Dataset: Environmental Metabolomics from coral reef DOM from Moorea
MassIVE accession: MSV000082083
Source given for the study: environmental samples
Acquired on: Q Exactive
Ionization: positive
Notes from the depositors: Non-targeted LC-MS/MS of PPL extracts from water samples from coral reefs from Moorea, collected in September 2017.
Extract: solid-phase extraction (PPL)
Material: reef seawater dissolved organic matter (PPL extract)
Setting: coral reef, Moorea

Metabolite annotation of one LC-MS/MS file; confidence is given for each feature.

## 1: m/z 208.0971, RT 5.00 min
105.070 6 C8H9+
106.065 67 C7H8N+
107.049 3
134.096 26 C9H12N+ loss of C2H2O3
148.076 100 C9H10NO+ loss of C2H4O2
162.055 2
162.091 11 C10H12NO+ loss of CH2O2
180.102 3
208.097 14 C11H14NO3+ (precursor)
Interpretation: Ion C11H14NO3+, likely [M+H]+ of C11H13NO3; structure open. (p = 0.97).
Ranked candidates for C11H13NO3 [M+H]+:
  3-(4-acetamidophenyl)propanoic acid, CC(=O)Nc1ccc(CCC(=O)O)cc1 30%
  methyl 2-(4-acetamidophenyl)acetate, COC(=O)Cc1ccc(NC(C)=O)cc1 4%
  none of these 66%

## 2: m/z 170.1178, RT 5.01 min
93.070 4
95.086 4
110.060 3
110.097 13 C7H12N+ loss of C2H4O2
120.081 4
138.092 100 C8H12NO+ loss of CH4O
152.043 5
152.107 3
153.091 2
170.118 40 C9H16NO2+ (precursor)
Interpretation: The ion is C9H16NO2+. (p = 1.00)

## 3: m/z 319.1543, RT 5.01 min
91.054 16 C7H7+
115.039 20 C5H7O3+
119.086 15 C9H11+
129.018 78 C5H5O4+
131.086 20
143.034 23 C6H7O4+
143.086 16 C11H11+
145.065 16 C10H9O+
145.101 12
155.086 12 C12H11+
157.101 13 C12H13+
171.081 16 C12H11O+
171.117 12 C13H15+
173.072 26
175.075 13 C11H11O2+
181.101 16 C14H13+
185.081 40 C9H13O4+
195.117 32 C15H15+
197.097 13 C14H13O+
199.075 25 C13H11O2+
199.112 20 C14H15O+
209.097 14 C15H13O+
213.128 43 C15H17O+
223.112 48 C16H15O+ loss of C2H8O4
227.107 21 C15H15O2+ loss of C3H8O3
241.122 100 C16H17O2+ loss of C2H6O3
251.107 20 C17H15O2+ loss of CH8O3
255.139 17 C17H19O2+ loss of CH2O2 + H2O
269.117 89 C17H17O3+ loss of CH6O2
272.079 21
273.150 17 C17H21O3+ loss of CH2O2
283.134 16 C18H19O3+ loss of 2 H2O
287.103 15
287.136 17
301.118 47
301.145 30
Interpretation: The ion is C18H23O5+. (p = 1.00)

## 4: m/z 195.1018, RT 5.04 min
79.054 20 C6H7+
89.060 3
91.054 8 C7H7+
93.070 31 C7H9+
105.070 5 C8H9+ loss of C3H6O3
107.049 6 C7H7O+ loss of C4H8O2
107.086 45 C8H11+ loss of C3H4O3
109.065 3
117.070 14 C9H9+ loss of C2H6O3
119.086 2
121.065 20 C8H9O+ loss of C3H6O2
121.101 5 C9H13+ loss of C2H2O3
131.086 2
135.044 5 C8H7O2+ loss of C3H8O
135.081 100 C9H11O+ loss of C2H4O2
135.116 2
137.060 3
145.065 5 C10H9O+ loss of CH6O2
149.096 8 C10H13O+ loss of CH2O2
153.055 4
153.091 18 C9H13O2+ loss of C2H2O
163.039 2
163.076 25 C10H11O2+ loss of CH4O
167.070 4
167.107 2
177.091 7 C11H13O2+ loss of H2O
195.101 30 C11H15O3+ (precursor)
Interpretation: The ion is C11H15O3+. (p = 0.99)

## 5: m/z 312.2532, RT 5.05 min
109.101 2
117.055 7 C5H9O3+
138.128 4 C9H16N+
142.123 3
168.138 19 C10H18NO+
186.149 100 C10H20NO2+
276.232 53 C18H30NO+ loss of 2 H2O
280.118 3
294.243 47 C18H32NO2+ loss of H2O
312.253 23 C18H34NO3+ (precursor)
Interpretation: Ion C18H34NO3+, likely [M+H]+ of C18H33NO3; structure open. (p = 0.87)

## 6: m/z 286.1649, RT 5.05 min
119.086 5 C9H11+
147.081 46 C10H11O+
165.091 100 C10H13O2+
175.076 5 C11H11O2+
193.086 31 C11H13O3+ loss of C3H11NO2
211.097 29 C11H15O4+ loss of C3H9NO
225.112 7 C12H17O4+ loss of C2H7NO
250.143 3
251.127 3
268.155 3
269.138 2
Interpretation: The ion is C14H24NO5+. (p = 1.00)

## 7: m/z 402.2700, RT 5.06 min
80.055 14
87.044 11 C4H7O2+
89.060 100 C4H9O2+
90.063 13
102.068 13
103.076 3
124.081 6
131.070 3
133.086 56 C6H13O3+
134.089 12
146.094 3
155.099 5
164.105 2
177.112 18 C8H17O4+
178.116 5
199.126 3
221.138 4
283.175 2
Interpretation: Ion C17H40NO9+, likely [M+NH4]+ of C17H36O9; structure open. Class: Organooxygen compounds. (p = 0.94).
Ranked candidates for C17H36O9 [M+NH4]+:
  COCCOCCOCCOCCOCCOCCOCCOCCO 10%
  CC(O)COCCOCCOCCOCCOCCOCCOCCO 4%
  OCCCOCCOCCOCCOCCOCCOCCOCCO (in silico) 3%
  none of these 83%

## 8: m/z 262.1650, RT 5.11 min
125.096 17 C8H13O+
135.080 4 C9H11O+
139.112 6 C9H15O+
149.096 14 C10H13O+
153.091 14 C9H13O2+
167.107 34 C10H15O2+ loss of C2H9NO3
177.091 11 C11H13O2+ loss of CH11NO3
195.102 100 C11H15O3+ loss of CH9NO2
213.112 14 C11H17O4+ loss of CH7NO
227.128 6 C12H19O4+ loss of H2O + NH3
245.138 2
Interpretation: The ion is C12H24NO5+. (p = 1.00)
